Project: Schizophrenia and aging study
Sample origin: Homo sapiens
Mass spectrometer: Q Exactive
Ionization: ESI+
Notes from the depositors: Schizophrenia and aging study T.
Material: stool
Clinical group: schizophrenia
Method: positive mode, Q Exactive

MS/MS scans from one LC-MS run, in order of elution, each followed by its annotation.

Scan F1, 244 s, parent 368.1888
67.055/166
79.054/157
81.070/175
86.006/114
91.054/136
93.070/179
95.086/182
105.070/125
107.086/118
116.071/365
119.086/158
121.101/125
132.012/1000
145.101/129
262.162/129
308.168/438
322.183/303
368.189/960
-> Likely formula C19H29NO4S ([M+H]+, ion C19H30NO4S+). Estimated probability 0.91.
Annotated peaks: 368.189: precursor; 322.183: C18H28NO2S+ (loss of CH2O2); 308.168: C17H26NO2S+ (loss of C2H4O2); 262.162: C16H24NS+ (loss of C3H6O4); 145.101: C11H13+; 132.012: C4H6NO2S+; 121.101: C9H13+; 119.086: C9H11+; 116.071: C5H10NO2+; 107.086: C8H11+; 105.070: C8H9+; 95.086: C7H11+; 93.070: C7H9+; 91.054: C7H7+; 86.006: C3H4NS+; 81.070: C6H9+; 79.054: C6H7+; 67.055: C5H7+

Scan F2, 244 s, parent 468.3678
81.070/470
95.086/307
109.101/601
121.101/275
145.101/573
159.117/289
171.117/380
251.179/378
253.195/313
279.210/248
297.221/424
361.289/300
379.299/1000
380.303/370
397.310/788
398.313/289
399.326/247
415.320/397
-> Likely formula C27H46O5 ([M+NH4]+, ion C27H50NO5+). Likely class: Steroids and steroid derivatives. Estimated probability 0.94.
Annotated peaks: 415.320: C27H43O3+ (loss of 2 H2O + NH3); 397.310: C27H41O2+ (loss of H9NO3); 379.299: C27H39O+ (loss of H11NO4); 253.195: C19H25+; 251.179: C19H23+; 171.117: C13H15+; 159.117: C12H15+; 145.101: C11H13+; 121.101: C9H13+; 109.101: C8H13+; 95.086: C7H11+; 81.070: C6H9+

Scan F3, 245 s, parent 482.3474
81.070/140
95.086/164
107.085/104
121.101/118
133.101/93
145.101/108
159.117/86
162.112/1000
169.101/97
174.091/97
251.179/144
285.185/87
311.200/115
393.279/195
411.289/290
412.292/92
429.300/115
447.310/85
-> Ion formula C27H48NO6+; adduct and structure open. Likely class: Steroids and steroid derivatives. Estimated probability 0.99.
Annotated peaks: 447.310: C27H43O5+ (loss of H2O + NH3); 429.300: C27H41O4+ (loss of 2 H2O + NH3); 411.289: C27H39O3+ (loss of H9NO3); 393.279: C27H37O2+ (loss of H11NO4); 251.179: C19H23+; 174.091: C11H12NO+; 169.101: C13H13+; 162.112: C7H16NO3+; 159.117: C12H15+; 145.101: C11H13+; 133.101: C10H13+; 121.101: C9H13+; 107.085: C8H11+; 95.086: C7H11+; 81.070: C6H9+

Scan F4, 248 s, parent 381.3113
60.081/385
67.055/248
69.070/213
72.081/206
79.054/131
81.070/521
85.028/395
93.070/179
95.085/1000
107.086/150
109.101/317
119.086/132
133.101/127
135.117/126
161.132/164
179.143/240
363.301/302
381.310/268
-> Best ion formula, uncertain: C22H41N2O3+. Estimated probability 0.68.
Annotated peaks: 381.310: precursor; 363.301: C22H39N2O2+ (loss of H2O); 179.143: C12H19O+; 161.132: C12H17+; 135.117: C10H15+; 133.101: C10H13+; 119.086: C9H11+; 109.101: C8H13+; 107.086: C8H11+; 95.085: C7H11+; 93.070: C7H9+; 85.028: C4H5O2+; 81.070: C6H9+; 79.054: C6H7+; 72.081: C4H10N+; 69.070: C5H9+; 67.055: C5H7+; 60.081: C3H10N+

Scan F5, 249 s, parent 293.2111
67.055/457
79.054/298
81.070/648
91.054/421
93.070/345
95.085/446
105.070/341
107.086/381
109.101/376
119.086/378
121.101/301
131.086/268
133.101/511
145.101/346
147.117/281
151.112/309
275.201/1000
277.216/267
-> Ion formula C18H29O3+; adduct and structure open. Likely class: Fatty Acyls. Estimated probability 1.00.
Annotated peaks: 275.201: C18H27O2+ (loss of H2O); 151.112: C10H15O+ (loss of C8H14O2); 147.117: C11H15+ (loss of C7H14O3); 145.101: C11H13+ (loss of C7H16O3); 133.101: C10H13+ (loss of C8H16O3); 131.086: C10H11+ (loss of C8H18O3); 121.101: C9H13+ (loss of C9H16O3); 119.086: C9H11+ (loss of C9H18O3); 109.101: C8H13+ (loss of C10H16O3); 107.086: C8H11+ (loss of C10H18O3); 105.070: C8H9+ (loss of C10H20O3); 95.085: C7H11+ (loss of C11H18O3); 93.070: C7H9+; 91.054: C7H7+; 81.070: C6H9+; 79.054: C6H7+; 67.055: C5H7+

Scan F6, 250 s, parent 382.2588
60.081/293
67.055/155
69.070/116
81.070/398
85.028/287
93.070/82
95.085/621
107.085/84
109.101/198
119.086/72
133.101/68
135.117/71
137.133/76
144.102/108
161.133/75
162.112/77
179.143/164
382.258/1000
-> acylcarnitine; CAR 14:3;O; C21H35NO5; [M+H]+.
Annotated peaks: 382.258: precursor; 179.143: C12H19O+; 162.112: C7H16NO3+; 161.133: C12H17+; 144.102: C7H14NO2+; 137.133: C10H17+; 135.117: C10H15+; 133.101: C10H13+; 119.086: C9H11+; 109.101: C8H13+; 107.085: C8H11+; 95.085: C7H11+; 93.070: C7H9+; 85.028: C4H5O2+; 81.070: C6H9+; 69.070: C5H9+; 67.055: C5H7+; 60.081: C3H10N+

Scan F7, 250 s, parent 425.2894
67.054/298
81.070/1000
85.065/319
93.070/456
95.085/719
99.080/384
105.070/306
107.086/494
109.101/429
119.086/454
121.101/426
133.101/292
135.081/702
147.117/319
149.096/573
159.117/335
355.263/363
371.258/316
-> Likely formula C24H40O6 ([M+H]+, ion C24H41O6+). Estimated probability 0.82.
Annotated peaks: 371.258: C24H35O3+ (loss of 3 H2O); 159.117: C12H15+; 149.096: C10H13O+; 147.117: C11H15+; 135.081: C9H11O+; 133.101: C10H13+; 121.101: C9H13+; 119.086: C9H11+; 109.101: C8H13+; 107.086: C8H11+; 105.070: C8H9+; 99.080: C6H11O+; 95.085: C7H11+; 93.070: C7H9+; 85.065: C5H9O+; 81.070: C6H9+; 67.054: C5H7+
Possible structures for C24H40O6 [M+H]+ (probability): 0.30 CCC1C(CCCCCCC2(C)CC(C)(CC(=O)O)OO2)C2C(O)C(O)C=C(C)C12; 0.28 muqubilone, CC(=O)CCCC(C)(C)C(=O)CCC(C)=CCCC1(C)CCC(C(C)C(=O)O)OO1; 0.42 something else

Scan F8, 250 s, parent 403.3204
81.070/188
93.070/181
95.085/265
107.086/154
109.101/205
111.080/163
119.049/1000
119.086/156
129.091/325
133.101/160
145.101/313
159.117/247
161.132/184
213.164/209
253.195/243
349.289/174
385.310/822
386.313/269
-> Ion formula C26H43O3+; adduct and structure open. Likely class: Steroids and steroid derivatives. Estimated probability 0.98.
Annotated peaks: 385.310: C26H41O2+ (loss of H2O); 349.289: C26H37+ (loss of 3 H2O); 213.164: C16H21+ (loss of C10H22O3); 161.132: C12H17+; 159.117: C12H15+; 145.101: C11H13+; 133.101: C10H13+; 129.091: C7H13O2+; 119.086: C9H11+; 119.049: C8H7O+; 111.080: C7H11O+; 109.101: C8H13+; 107.086: C8H11+; 95.085: C7H11+; 93.070: C7H9+; 81.070: C6H9+

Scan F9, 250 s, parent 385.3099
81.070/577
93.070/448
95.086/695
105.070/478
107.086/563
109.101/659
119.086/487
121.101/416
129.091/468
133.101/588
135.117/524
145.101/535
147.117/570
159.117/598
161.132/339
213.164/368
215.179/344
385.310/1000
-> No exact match. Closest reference: 24-oxocholesterol (LMST01010133), CC(C)C(=O)CCC(C)C1CCC2C3CC=C4CC(O)CCC4(C)C3CCC12C ([M+H-H2O]+ 383.3308), shifted by +1.9793 (+O -CH2). That gives C26H41O2+. The link is tentative. May be an in-source fragment of F8.
Annotated peaks: 385.310: precursor; 215.179: C16H23+ (loss of C10H18O2); 213.164: C16H21+ (loss of C10H20O2); 161.132: C12H17+; 159.117: C12H15+; 147.117: C11H15+; 145.101: C11H13+; 135.117: C10H15+; 133.101: C10H13+; 129.091: C7H13O2+; 121.101: C9H13+; 119.086: C9H11+; 109.101: C8H13+; 107.086: C8H11+; 105.070: C8H9+; 95.086: C7H11+; 93.070: C7H9+; 81.070: C6H9+

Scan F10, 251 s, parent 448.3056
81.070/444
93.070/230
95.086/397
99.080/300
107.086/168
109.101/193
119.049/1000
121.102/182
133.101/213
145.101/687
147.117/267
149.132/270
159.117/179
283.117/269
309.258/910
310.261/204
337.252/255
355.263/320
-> Ion formula C26H42NO5+; adduct and structure open. Likely class: Steroids and steroid derivatives. Estimated probability 1.00.
Annotated peaks: 355.263: C24H35O2+ (loss of C2H7NO3); 337.252: C24H33O+ (loss of C2H9NO4); 309.258: C23H33+ (loss of C3H9NO5); 159.117: C12H15+; 149.132: C11H17+; 147.117: C11H15+; 145.101: C11H13+; 133.101: C10H13+; 121.102: C9H13+; 119.049: C8H7O+; 109.101: C8H13+; 107.086: C8H11+; 99.080: C6H11O+; 95.086: C7H11+; 93.070: C7H9+; 81.070: C6H9+

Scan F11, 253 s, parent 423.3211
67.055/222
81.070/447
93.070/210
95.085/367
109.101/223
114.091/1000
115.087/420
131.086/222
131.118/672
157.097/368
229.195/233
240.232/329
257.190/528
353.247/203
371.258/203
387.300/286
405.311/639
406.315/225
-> Likely formula C24H42N2O4 ([M+H]+, ion C24H43N2O4+). Estimated probability 0.86.
Annotated peaks: 405.311: C24H41N2O3+ (loss of H2O); 387.300: C24H39N2O2+ (loss of 2 H2O); 240.232: C15H30NO+ (loss of C9H13NO3); 229.195: C17H25+ (loss of C7H18N2O4); 157.097: C7H13N2O2+; 131.118: C6H15N2O+; 131.086: C10H11+; 115.087: C5H11N2O+; 114.091: C6H12NO+; 109.101: C8H13+; 95.085: C7H11+; 93.070: C7H9+; 81.070: C6H9+; 67.055: C5H7+

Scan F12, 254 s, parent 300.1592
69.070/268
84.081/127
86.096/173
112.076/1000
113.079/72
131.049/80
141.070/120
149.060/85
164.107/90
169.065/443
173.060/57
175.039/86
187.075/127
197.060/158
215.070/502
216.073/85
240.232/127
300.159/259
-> Likely formula C18H21NO3 ([M+H]+, ion C18H22NO3+). Estimated probability 0.97.
Annotated peaks: 300.159: precursor; 215.070: C13H11O3+ (loss of C5H11N); 197.060: C13H9O2+ (loss of C5H13NO); 187.075: C12H11O2+ (loss of C6H11NO); 175.039: C10H7O3+ (loss of C8H15N); 173.060: C11H9O2+ (loss of C7H13NO); 169.065: C12H9O+ (loss of C6H13NO2); 164.107: C10H14NO+ (loss of C8H8O2); 149.060: C9H9O2+ (loss of C9H13NO); 141.070: C11H9+ (loss of C7H13NO3); 131.049: C9H7O+ (loss of C9H15NO2); 112.076: C6H10NO+ (loss of C12H12O2); 86.096: C5H12N+; 84.081: C5H10N+; 69.070: C5H9+
Possible structures for C18H21NO3 [M+H]+ (probability): 0.45 O=C(C=CC=CC=Cc1ccc(O)c(O)c1)N1CCCCC1; 0.09 O=C(CC=CC=Cc1ccc2c(c1)OCO2)N1CCCCC1; 0.46 something else

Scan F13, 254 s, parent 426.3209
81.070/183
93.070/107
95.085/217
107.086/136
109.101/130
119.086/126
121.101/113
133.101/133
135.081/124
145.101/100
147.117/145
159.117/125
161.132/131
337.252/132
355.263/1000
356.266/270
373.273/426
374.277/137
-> Ion formula C24H44NO5+; adduct and structure open. Likely class: Steroids and steroid derivatives. Estimated probability 1.00.
Annotated peaks: 373.273: C24H37O3+ (loss of 2 H2O + NH3); 355.263: C24H35O2+ (loss of H9NO3); 337.252: C24H33O+ (loss of H11NO4); 161.132: C12H17+; 159.117: C12H15+; 147.117: C11H15+; 145.101: C11H13+; 135.081: C9H11O+; 133.101: C10H13+; 121.101: C9H13+; 119.086: C9H11+; 109.101: C8H13+; 107.086: C8H11+; 95.085: C7H11+; 93.070: C7H9+; 81.070: C6H9+

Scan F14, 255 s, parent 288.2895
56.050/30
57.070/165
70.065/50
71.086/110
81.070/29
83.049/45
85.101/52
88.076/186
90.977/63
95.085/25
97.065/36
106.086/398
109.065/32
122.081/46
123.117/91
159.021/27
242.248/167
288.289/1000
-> Ion formula C17H38NO2+; adduct and structure open. Estimated probability 1.00.
Annotated peaks: 288.289: precursor; 242.248: C15H32NO+ (loss of C2H6O); 123.117: C9H15+ (loss of C8H23NO2); 97.065: C6H9O+ (loss of C11H29NO); 95.085: C7H11+ (loss of C10H27NO2); 85.101: C6H13+; 83.049: C5H7O+; 81.070: C6H9+; 71.086: C5H11+; 57.070: C4H9+

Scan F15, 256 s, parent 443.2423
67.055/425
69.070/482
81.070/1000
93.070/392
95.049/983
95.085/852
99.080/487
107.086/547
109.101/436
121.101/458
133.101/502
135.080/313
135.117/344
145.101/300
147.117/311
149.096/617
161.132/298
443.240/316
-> Ion formula C26H35O6+; adduct and structure open. Estimated probability 1.00.
Annotated peaks: 443.240: precursor; 161.132: C12H17+; 149.096: C10H13O+; 147.117: C11H15+; 145.101: C11H13+; 135.117: C10H15+; 135.080: C9H11O+; 133.101: C10H13+; 121.101: C9H13+; 109.101: C8H13+; 107.086: C8H11+; 99.080: C6H11O+; 95.085: C7H11+; 95.049: C6H7O+; 93.070: C7H9+; 81.070: C6H9+; 69.070: C5H9+; 67.055: C5H7+
Possible structures for C26H34O6 [M+H]+ (probability): 0.15 Cinobufagin, CC(=O)OC1C(c2ccc(=O)oc2)C2(C)CCC3C(CCC4CC(O)CCC43C)C23OC13; 0.85 something else

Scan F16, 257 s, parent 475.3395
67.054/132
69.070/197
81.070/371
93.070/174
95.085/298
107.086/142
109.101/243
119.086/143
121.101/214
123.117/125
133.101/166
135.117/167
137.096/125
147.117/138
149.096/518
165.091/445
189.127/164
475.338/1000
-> Likely formula C27H48O5 ([M+Na]+, ion C27H48NaO5+). Likely class: Steroids and steroid derivatives. This ion alone may not settle the call. Estimated probability 0.91.
Annotated peaks: 475.338: precursor; 189.127: C13H17O+; 165.091: C10H13O2+; 149.096: C10H13O+; 147.117: C11H15+; 137.096: C9H13O+; 135.117: C10H15+; 133.101: C10H13+; 123.117: C9H15+; 121.101: C9H13+; 119.086: C9H11+; 109.101: C8H13+; 107.086: C8H11+; 95.085: C7H11+; 93.070: C7H9+; 81.070: C6H9+; 69.070: C5H9+; 67.054: C5H7+

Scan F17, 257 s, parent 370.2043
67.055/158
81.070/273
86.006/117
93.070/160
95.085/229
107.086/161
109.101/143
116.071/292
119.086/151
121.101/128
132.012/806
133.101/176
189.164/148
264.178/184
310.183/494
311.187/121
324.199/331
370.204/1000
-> Likely formula C19H31NO4S ([M+H]+, ion C19H32NO4S+). Likely class: Carboxylic acids and derivatives. Estimated probability 0.87.
Annotated peaks: 370.204: precursor; 324.199: C18H30NO2S+ (loss of CH2O2); 310.183: C17H28NO2S+ (loss of C2H4O2); 264.178: C16H26NS+ (loss of C3H6O4); 189.164: C14H21+ (loss of C5H11NO4S); 133.101: C10H13+; 132.012: C4H6NO2S+; 121.101: C9H13+; 119.086: C9H11+; 116.071: C5H10NO2+; 109.101: C8H13+; 107.086: C8H11+; 95.085: C7H11+; 93.070: C7H9+; 86.006: C3H4NS+; 81.070: C6H9+; 67.055: C5H7+

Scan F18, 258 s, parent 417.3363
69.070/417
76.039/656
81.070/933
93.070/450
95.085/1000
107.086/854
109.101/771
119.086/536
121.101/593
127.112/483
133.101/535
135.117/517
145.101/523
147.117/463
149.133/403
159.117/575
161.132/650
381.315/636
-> Ion formula C27H45O3+; adduct and structure open. Likely class: Steroids and steroid derivatives. Estimated probability 1.00.
Annotated peaks: 381.315: C27H41O+ (loss of 2 H2O); 161.132: C12H17+; 159.117: C12H15+; 149.133: C11H17+; 147.117: C11H15+; 145.101: C11H13+; 135.117: C10H15+; 133.101: C10H13+; 127.112: C8H15O+; 121.101: C9H13+; 119.086: C9H11+; 109.101: C8H13+; 107.086: C8H11+; 95.085: C7H11+; 93.070: C7H9+; 81.070: C6H9+; 69.070: C5H9+

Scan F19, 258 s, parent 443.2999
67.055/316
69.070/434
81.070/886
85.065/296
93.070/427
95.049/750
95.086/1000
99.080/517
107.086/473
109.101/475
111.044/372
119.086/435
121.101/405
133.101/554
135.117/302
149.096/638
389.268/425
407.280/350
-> Best formula C24H42O7 as [M+H]+; not identified further.
Annotated peaks: 407.280: C24H39O5+ (loss of 2 H2O); 389.268: C24H37O4+ (loss of 3 H2O); 149.096: C10H13O+; 135.117: C10H15+; 133.101: C10H13+; 121.101: C9H13+; 119.086: C9H11+; 111.044: C6H7O2+; 109.101: C8H13+; 107.086: C8H11+; 99.080: C6H11O+; 95.086: C7H11+; 95.049: C6H7O+; 93.070: C7H9+; 85.065: C5H9O+; 81.070: C6H9+; 69.070: C5H9+; 67.055: C5H7+

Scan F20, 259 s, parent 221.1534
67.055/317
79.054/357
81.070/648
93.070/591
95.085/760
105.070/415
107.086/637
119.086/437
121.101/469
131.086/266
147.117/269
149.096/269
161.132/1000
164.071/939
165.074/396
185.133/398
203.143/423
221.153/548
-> Ion formula C14H21O2+; adduct and structure open. Estimated probability 0.99.
Annotated peaks: 221.153: precursor; 203.143: C14H19O+ (loss of H2O); 185.133: C14H17+ (loss of 2 H2O); 161.132: C12H17+ (loss of C2H4O2); 149.096: C10H13O+ (loss of C4H8O); 147.117: C11H15+ (loss of C3H6O2); 131.086: C10H11+ (loss of C4H10O2); 121.101: C9H13+ (loss of C5H8O2); 119.086: C9H11+ (loss of C5H10O2); 107.086: C8H11+ (loss of C6H10O2); 105.070: C8H9+ (loss of C6H12O2); 95.085: C7H11+ (loss of C7H10O2); 93.070: C7H9+ (loss of C7H12O2); 81.070: C6H9+ (loss of C8H12O2); 79.054: C6H7+ (loss of C8H14O2); 67.055: C5H7+ (loss of C9H14O2)

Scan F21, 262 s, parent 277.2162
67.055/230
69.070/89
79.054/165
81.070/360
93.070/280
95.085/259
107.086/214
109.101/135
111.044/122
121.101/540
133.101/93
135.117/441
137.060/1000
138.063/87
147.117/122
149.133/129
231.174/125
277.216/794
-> Ion formula C18H29O2+; adduct and structure open. Estimated probability 1.00.
Annotated peaks: 277.216: precursor; 231.174: C16H23O+ (loss of C2H6O); 149.133: C11H17+ (loss of C7H12O2); 147.117: C11H15+ (loss of C7H14O2); 137.060: C8H9O2+ (loss of C10H20); 135.117: C10H15+ (loss of C8H14O2); 133.101: C10H13+ (loss of C8H16O2); 121.101: C9H13+ (loss of C9H16O2); 111.044: C6H7O2+ (loss of C12H22); 109.101: C8H13+ (loss of C10H16O2); 107.086: C8H11+ (loss of C10H18O2); 95.085: C7H11+ (loss of C11H18O2); 93.070: C7H9+ (loss of C11H20O2); 81.070: C6H9+ (loss of C12H20O2); 79.054: C6H7+ (loss of C12H22O2); 69.070: C5H9+; 67.055: C5H7+

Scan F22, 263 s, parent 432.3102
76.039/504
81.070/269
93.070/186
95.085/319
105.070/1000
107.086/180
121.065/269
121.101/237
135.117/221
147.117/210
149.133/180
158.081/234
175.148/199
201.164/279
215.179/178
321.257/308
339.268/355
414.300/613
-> Ion formula C26H42NO4+; adduct and structure open. Likely class: Steroids and steroid derivatives. Estimated probability 1.00.
Annotated peaks: 414.300: C26H40NO3+ (loss of H2O); 339.268: C24H35O+ (loss of C2H7NO3); 321.257: C24H33+ (loss of C2H9NO4); 215.179: C16H23+; 201.164: C15H21+; 175.148: C13H19+; 158.081: C7H12NO3+; 149.133: C11H17+; 147.117: C11H15+; 135.117: C10H15+; 121.101: C9H13+; 121.065: C8H9O+; 107.086: C8H11+; 105.070: C8H9+; 95.085: C7H11+; 93.070: C7H9+; 81.070: C6H9+; 76.039: C2H6NO2+

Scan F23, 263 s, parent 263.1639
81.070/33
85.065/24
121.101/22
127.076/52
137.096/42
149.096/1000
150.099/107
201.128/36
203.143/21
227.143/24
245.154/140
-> Ion formula C16H23O3+; adduct and structure open. Estimated probability 1.00.
Annotated peaks: 245.154: C16H21O2+ (loss of H2O); 149.096: C10H13O+ (loss of C6H10O2); 137.096: C9H13O+ (loss of C7H10O2); 127.076: C7H11O2+ (loss of C9H12O)

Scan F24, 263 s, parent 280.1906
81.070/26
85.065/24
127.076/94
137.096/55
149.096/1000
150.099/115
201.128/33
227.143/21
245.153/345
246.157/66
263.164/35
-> Ion formula C16H26NO3+; adduct and structure open. Estimated probability 1.00.
Annotated peaks: 245.153: C16H21O2+ (loss of H2O + NH3); 149.096: C10H13O+ (loss of C6H13NO2); 137.096: C9H13O+ (loss of C7H13NO2); 127.076: C7H11O2+ (loss of C9H15NO)

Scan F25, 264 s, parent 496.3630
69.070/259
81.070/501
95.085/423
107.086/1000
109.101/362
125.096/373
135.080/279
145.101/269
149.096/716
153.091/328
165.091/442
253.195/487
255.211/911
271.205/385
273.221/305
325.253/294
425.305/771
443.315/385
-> Likely formula C28H46O6 ([M+NH4]+, ion C28H50NO6+). Likely class: Steroids and steroid derivatives. Estimated probability 0.96.
Annotated peaks: 443.315: C28H43O4+ (loss of 2 H2O + NH3); 425.305: C28H41O3+ (loss of H9NO3); 273.221: C19H29O+; 271.205: C19H27O+; 255.211: C19H27+; 253.195: C19H25+; 165.091: C10H13O2+; 153.091: C9H13O2+; 149.096: C10H13O+; 145.101: C11H13+; 135.080: C9H11O+; 125.096: C8H13O+; 109.101: C8H13+; 107.086: C8H11+; 95.085: C7H11+; 81.070: C6H9+; 69.070: C5H9+

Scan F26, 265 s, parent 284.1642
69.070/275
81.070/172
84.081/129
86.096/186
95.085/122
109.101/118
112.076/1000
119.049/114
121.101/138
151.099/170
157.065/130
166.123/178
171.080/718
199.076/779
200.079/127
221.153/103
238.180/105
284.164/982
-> Likely formula C18H21NO2 ([M+H]+, ion C18H22NO2+). Estimated probability 0.93.
Annotated peaks: 284.164: precursor; 199.076: C13H11O2+ (loss of C5H11N); 171.080: C12H11O+ (loss of C6H11NO); 166.123: C10H16NO+ (loss of C8H6O); 157.065: C11H9O+ (loss of C7H13NO); 151.099: C9H13NO+•; 121.101: C9H13+ (loss of C9H9NO2); 119.049: C8H7O+ (loss of C10H15NO); 112.076: C6H10NO+ (loss of C12H12O); 109.101: C8H13+ (loss of C10H9NO2); 95.085: C7H11+ (loss of C11H11NO2); 86.096: C5H12N+ (loss of C13H10O2); 84.081: C5H10N+; 81.070: C6H9+; 69.070: C5H9+
Possible structures for C18H21NO2 [M+H]+ (probability): 0.14 O=C(C=CC=CC=Cc1ccc(O)cc1)N1CCCCC1 (in silico); 0.86 something else

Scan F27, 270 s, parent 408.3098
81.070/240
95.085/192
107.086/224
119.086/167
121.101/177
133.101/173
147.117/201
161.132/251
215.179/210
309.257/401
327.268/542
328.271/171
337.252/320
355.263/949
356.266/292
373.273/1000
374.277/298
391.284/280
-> Ion formula C24H42NO4+; adduct and structure open. Likely class: Steroids and steroid derivatives. Estimated probability 1.00.
Annotated peaks: 391.284: C24H39O4+ (loss of NH3); 373.273: C24H37O3+ (loss of H2O + NH3); 355.263: C24H35O2+ (loss of 2 H2O + NH3); 337.252: C24H33O+ (loss of H9NO3); 327.268: C23H35O+ (loss of CH7NO3); 309.257: C23H33+ (loss of CH9NO4); 215.179: C16H23+ (loss of C8H19NO4); 161.132: C12H17+; 147.117: C11H15+; 133.101: C10H13+; 121.101: C9H13+; 119.086: C9H11+; 107.086: C8H11+; 95.085: C7H11+; 81.070: C6H9+

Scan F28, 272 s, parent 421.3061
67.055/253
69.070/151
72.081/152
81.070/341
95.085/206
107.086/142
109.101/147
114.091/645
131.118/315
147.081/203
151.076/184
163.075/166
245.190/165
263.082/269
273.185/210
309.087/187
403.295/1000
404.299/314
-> Likely formula C24H40N2O4 ([M+H]+, ion C24H41N2O4+). Estimated probability 0.81.
Annotated peaks: 403.295: C24H39N2O3+ (loss of H2O); 273.185: C18H25O2+ (loss of C6H16N2O2); 245.190: C17H25O+ (loss of C7H16N2O3); 163.075: C10H11O2+; 151.076: C9H11O2+; 147.081: C10H11O+; 131.118: C6H15N2O+; 114.091: C6H12NO+; 109.101: C8H13+; 107.086: C8H11+; 95.085: C7H11+; 81.070: C6H9+; 72.081: C4H10N+; 69.070: C5H9+; 67.055: C5H7+

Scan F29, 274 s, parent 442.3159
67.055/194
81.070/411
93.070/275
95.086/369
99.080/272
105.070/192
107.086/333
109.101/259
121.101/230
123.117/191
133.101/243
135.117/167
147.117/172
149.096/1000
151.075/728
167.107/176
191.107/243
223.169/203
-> Ion formula C24H44NO6+; adduct and structure open. Estimated probability 0.92.
Annotated peaks: 223.169: C14H23O2+; 191.107: C12H15O2+; 167.107: C10H15O2+; 151.075: C9H11O2+; 149.096: C10H13O+; 147.117: C11H15+; 135.117: C10H15+; 133.101: C10H13+; 123.117: C9H15+; 121.101: C9H13+; 109.101: C8H13+; 107.086: C8H11+; 105.070: C8H9+; 99.080: C6H11O+; 95.086: C7H11+; 93.070: C7H9+; 81.070: C6H9+; 67.055: C5H7+
